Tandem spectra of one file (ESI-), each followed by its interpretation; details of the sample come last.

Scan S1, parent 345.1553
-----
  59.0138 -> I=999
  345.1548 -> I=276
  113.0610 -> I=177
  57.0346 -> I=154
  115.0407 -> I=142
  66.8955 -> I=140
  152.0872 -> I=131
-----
Ion formula C16H25O8-; adduct and structure open. Estimated probability 0.97. Retention time: 353 s. Energy setting: 30.

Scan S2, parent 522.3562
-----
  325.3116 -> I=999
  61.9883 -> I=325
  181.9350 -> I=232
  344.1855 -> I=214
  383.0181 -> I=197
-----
Ion formula C26H53NO7P-; adduct and structure open. Class: Glycerophospholipids. Estimated probability 0.91. Retention time: 352 s. Energy setting: 30.

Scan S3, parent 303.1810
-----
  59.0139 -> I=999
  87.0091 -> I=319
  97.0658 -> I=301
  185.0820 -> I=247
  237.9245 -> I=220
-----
Peaks explained: 97.0658 C6H9O-, 87.0091 C3H3O3-, 59.0139 C2H3O2-. Ion formula C15H27O6-; adduct and structure open. Estimated probability 0.91. Retention time: 351 s. Energy setting: 30.

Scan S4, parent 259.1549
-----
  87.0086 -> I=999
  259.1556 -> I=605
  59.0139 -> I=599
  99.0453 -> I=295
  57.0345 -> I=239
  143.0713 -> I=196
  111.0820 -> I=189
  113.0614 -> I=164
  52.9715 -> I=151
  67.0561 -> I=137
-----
Ion formula C13H23O5-; adduct and structure open. Estimated probability 1.00. Retention time: 349 s. Energy setting: 30.

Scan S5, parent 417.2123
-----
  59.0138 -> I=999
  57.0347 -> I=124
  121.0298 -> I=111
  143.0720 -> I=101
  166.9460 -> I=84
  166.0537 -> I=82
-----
Ion formula C20H33O9-; adduct and structure open. Estimated probability 0.95. Retention time: 352 s. Energy setting: 30.

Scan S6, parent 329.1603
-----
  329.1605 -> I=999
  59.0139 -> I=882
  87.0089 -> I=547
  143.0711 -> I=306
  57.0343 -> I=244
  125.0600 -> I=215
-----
Ion formula probably C16H25O7-. Estimated probability 0.69. Retention time: 350 s. Energy setting: 30.

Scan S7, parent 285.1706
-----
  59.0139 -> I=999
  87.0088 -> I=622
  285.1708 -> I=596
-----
Ion formula C15H25O5-; adduct and structure open. Estimated probability 0.93. Retention time: 347 s. Energy setting: 30.

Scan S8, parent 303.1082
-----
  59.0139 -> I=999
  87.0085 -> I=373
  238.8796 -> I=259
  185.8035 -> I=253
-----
Ion formula C13H19O8-; adduct and structure open. Estimated probability 0.93. Retention time: 348 s. Energy setting: 30.

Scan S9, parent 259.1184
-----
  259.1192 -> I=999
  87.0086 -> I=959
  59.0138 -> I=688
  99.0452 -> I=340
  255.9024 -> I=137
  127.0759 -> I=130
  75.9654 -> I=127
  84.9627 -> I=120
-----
Ion formula C12H19O6-; adduct and structure open. Estimated probability 1.00. Retention time: 352 s. Energy setting: 30.

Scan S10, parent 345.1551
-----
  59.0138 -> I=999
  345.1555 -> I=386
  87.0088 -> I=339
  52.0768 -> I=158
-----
Fragments: 87.0088 C3H3O3-, 59.0138 C2H3O2-. Ion formula C16H25O8-; adduct and structure open. Estimated probability 0.91. Retention time: 347 s. Energy setting: 30.

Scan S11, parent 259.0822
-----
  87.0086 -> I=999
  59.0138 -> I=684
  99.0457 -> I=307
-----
Ion formula C11H15O7-; adduct and structure open. Estimated probability 0.99. Retention time: 348 s. Energy setting: 30.

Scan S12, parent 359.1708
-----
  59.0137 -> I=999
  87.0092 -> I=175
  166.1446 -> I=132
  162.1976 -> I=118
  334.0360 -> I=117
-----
Fragment formulas: 87.0092 C3H3O3-, 59.0137 C2H3O2-. Ion formula C17H27O8-; adduct and structure open. Estimated probability 0.92. Retention time: 351 s. Energy setting: 30.

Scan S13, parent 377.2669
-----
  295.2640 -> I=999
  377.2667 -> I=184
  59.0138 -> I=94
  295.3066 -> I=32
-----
Ion formula C21H38NaO4-; adduct and structure open. Another ion of the same compound would help confirm this. Estimated probability 0.94. Retention time: 353 s. Energy setting: 30.

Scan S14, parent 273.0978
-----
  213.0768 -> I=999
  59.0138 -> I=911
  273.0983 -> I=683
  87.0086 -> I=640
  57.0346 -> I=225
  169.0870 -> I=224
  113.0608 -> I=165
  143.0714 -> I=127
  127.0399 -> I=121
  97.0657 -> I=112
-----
Ion formula C12H17O7-; adduct and structure open. Estimated probability 0.99. Retention time: 349 s. Energy setting: 30.

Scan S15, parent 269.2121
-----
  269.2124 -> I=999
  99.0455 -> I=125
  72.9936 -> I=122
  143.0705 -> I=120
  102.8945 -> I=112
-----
Fragment formulas: 99.0455 C5H7O2-, 72.9936 C2HO3-. Ion formula C16H29O3-; adduct and structure open. Estimated probability 0.93. Retention time: 348 s. Energy setting: 30.

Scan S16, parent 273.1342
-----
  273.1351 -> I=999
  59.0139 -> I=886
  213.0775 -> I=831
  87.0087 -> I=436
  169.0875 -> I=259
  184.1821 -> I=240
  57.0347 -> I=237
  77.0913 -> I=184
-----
Peaks explained: 213.0775 C10H13O5-, 169.0875 C9H13O3-, 87.0087 C3H3O3-, 59.0139 C2H3O2-. Ion formula C13H21O6-; adduct and structure open. Estimated probability 1.00. Retention time: 353 s. Energy setting: 30.

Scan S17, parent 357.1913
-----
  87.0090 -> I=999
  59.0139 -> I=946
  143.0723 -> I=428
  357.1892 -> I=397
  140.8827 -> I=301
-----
Ion formula C18H29O7-; adduct and structure open. Estimated probability 0.90. Retention time: 354 s. Energy setting: 30.

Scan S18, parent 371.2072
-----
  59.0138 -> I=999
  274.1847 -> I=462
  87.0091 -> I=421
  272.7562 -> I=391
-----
Ion formula C19H31O7-; adduct and structure open. Estimated probability 0.96. Retention time: 348 s. Energy setting: 30.

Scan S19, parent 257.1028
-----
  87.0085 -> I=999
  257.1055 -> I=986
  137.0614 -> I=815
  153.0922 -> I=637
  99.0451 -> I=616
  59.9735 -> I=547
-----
Ion formula C12H17O6-; adduct and structure open. Estimated probability 0.98. Retention time: 352 s. Energy setting: 30.

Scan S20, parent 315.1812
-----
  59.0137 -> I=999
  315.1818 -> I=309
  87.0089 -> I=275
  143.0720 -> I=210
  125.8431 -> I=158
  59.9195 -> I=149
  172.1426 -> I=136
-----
Ion formula C16H27O6-; adduct and structure open. Estimated probability 0.99. Retention time: 348 s. Energy setting: 30.

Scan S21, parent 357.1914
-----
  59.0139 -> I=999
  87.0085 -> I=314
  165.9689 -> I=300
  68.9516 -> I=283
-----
Ion formula C18H29O7-; adduct and structure open. Estimated probability 0.92. Retention time: 347 s. Energy setting: 30.

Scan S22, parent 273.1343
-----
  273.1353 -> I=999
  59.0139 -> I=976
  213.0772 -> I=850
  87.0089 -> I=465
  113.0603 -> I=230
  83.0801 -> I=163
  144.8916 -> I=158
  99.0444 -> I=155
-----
Assigned ions: 213.0772 C10H13O5-, 113.0603 C6H9O2-, 99.0444 C5H7O2-, 87.0089 C3H3O3-, 59.0139 C2H3O2-. Ion formula C13H21O6-; adduct and structure open. Estimated probability 1.00. Retention time: 347 s. Energy setting: 30.

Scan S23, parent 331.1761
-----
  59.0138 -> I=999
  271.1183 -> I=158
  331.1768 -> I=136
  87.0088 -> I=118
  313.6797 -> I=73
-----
Fragment formulas: 271.1183 C13H19O6-, 87.0088 C3H3O3-, 59.0138 C2H3O2-. Ion formula C16H27O7-; adduct and structure open. Estimated probability 0.98. Retention time: 348 s. Energy setting: 30.

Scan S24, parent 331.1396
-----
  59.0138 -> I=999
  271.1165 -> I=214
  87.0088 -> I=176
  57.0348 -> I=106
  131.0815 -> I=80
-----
Ion formula C15H23O8-; adduct and structure open. Estimated probability 0.99. Retention time: 350 s. Energy setting: 30.

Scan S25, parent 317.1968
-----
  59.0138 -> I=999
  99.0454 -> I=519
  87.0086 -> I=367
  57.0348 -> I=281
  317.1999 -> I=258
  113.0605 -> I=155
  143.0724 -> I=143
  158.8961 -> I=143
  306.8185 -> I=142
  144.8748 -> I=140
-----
Ion formula C16H29O6-; adduct and structure open. Estimated probability 0.98. Retention time: 348 s. Energy setting: 30.

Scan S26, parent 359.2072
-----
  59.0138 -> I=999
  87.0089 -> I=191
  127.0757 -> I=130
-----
Fragments: 127.0757 C7H11O2-, 87.0089 C3H3O3-, 59.0138 C2H3O2-. Ion formula C18H31O7-; adduct and structure open. Estimated probability 0.94. Retention time: 353 s. Energy setting: 30.

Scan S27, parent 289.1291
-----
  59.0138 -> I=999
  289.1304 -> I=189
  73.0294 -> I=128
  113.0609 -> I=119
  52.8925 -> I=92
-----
Assigned ions: 113.0609 C6H9O2-, 73.0294 C3H5O2-, 59.0138 C2H3O2-. Ion formula C13H21O7-; adduct and structure open. Estimated probability 0.97. Retention time: 351 s. Energy setting: 30.

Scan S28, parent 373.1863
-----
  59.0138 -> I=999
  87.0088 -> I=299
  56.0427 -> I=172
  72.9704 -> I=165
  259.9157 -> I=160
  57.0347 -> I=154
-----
Peaks explained: 87.0088 C3H3O3-, 59.0138 C2H3O2-, 57.0347 C3H5O-. Ion formula C18H29O8-; adduct and structure open. Estimated probability 0.98. Retention time: 352 s. Energy setting: 30.

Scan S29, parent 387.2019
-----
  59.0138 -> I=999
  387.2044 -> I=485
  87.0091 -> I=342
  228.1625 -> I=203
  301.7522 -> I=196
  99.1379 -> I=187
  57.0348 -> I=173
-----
Ion formula C19H31O8-; adduct and structure open. Estimated probability 0.99. Retention time: 352 s. Energy setting: 30.

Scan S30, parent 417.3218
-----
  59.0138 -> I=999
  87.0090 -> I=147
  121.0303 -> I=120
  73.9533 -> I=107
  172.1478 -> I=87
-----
Peaks explained: 121.0303 C7H5O2-, 87.0090 C3H3O3-, 59.0138 C2H3O2-. Ion formula C23H45O6-; adduct and structure open. Estimated probability 0.98. Retention time: 348 s. Energy setting: 30.

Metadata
Organism or sample type: Caenorhabditis elegans
Mass spectrometer: Thermo Orbitrap ID-X Tribrid
Medium: NGM plates with OP50, 51 mM NaCl
Material: whole worms (day 1 adults)
Method: negative mode lipidomics, C18
Time: day 1 adult
Genotype: wild type
Run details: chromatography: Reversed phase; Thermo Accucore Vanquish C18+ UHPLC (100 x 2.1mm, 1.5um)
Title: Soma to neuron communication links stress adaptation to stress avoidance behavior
